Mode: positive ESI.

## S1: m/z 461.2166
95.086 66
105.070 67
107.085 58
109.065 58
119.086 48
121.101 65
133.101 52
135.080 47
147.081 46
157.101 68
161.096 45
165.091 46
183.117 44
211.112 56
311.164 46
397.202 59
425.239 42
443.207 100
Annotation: C25H33O8+; most likely C25H32O8 as [M+H]+. No structure assigned. Retention time: 7.2 min.

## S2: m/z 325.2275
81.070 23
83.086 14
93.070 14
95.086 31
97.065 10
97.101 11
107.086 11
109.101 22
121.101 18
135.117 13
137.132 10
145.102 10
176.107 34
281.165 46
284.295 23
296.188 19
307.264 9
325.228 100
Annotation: Ion formula C21H29N2O+; adduct and structure open. Retention time: 10.5 min.

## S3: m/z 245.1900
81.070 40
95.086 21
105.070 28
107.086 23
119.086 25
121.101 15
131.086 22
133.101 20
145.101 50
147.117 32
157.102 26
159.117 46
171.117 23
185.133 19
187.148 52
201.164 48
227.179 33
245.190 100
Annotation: Ion formula C17H25O+; adduct and structure open. Retention time: 9.9 min.

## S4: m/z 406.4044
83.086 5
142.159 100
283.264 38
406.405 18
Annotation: Ion formula C27H52NO+; adduct and structure open. Retention time: 11.5 min.

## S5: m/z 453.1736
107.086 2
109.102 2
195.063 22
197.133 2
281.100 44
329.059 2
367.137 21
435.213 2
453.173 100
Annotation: C20H30NaO10+; most likely C20H30O10 as [M+Na]+. No structure assigned. Retention time: 9.7 min.
Ranked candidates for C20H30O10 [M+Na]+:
  0.51 CC1CC(=O)OC(C)CC(=O)OC(C)CC(=O)OC(C)CC(=O)OC(C)CC(=O)O1
  0.04 CCC1OC(=O)C(CC)OC(=O)C(CC)OC(=O)C(CC)OC(=O)C(CC)OC1=O
  0.45 not listed

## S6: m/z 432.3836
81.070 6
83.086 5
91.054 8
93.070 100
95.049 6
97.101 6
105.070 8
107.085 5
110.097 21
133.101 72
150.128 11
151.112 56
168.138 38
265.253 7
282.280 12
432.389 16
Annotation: C28H50NO2+; most likely C28H49NO2 as [M+H]+. No structure assigned. Retention time: 11.8 min.

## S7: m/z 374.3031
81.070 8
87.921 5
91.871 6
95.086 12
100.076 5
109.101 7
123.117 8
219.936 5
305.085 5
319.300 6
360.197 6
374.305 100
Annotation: Ion formula C22H41NNaO2+; adduct and structure open. This ion alone may not settle the call. Retention time: 11.1 min.

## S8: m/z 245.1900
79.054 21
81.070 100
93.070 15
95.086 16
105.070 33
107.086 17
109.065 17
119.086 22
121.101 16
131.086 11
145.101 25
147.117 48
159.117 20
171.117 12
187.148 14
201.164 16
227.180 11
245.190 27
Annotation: Ion formula C17H25O+; adduct and structure open. Retention time: 10.8 min.

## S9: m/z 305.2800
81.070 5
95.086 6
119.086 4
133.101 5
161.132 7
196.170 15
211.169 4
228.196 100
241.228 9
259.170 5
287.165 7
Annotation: Ion formula C16H37N2O3+; adduct and structure open. This ion alone may not settle the call. Retention time: 8.6 min.

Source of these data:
Source given for the study: environmental samples
Instrument: Q Exactive
Preparation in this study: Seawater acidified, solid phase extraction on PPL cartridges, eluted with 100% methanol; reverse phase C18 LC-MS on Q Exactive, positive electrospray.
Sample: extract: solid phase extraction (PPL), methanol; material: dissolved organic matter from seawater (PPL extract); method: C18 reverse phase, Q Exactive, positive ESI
Data set: Lab ETNP 2017 and 2018
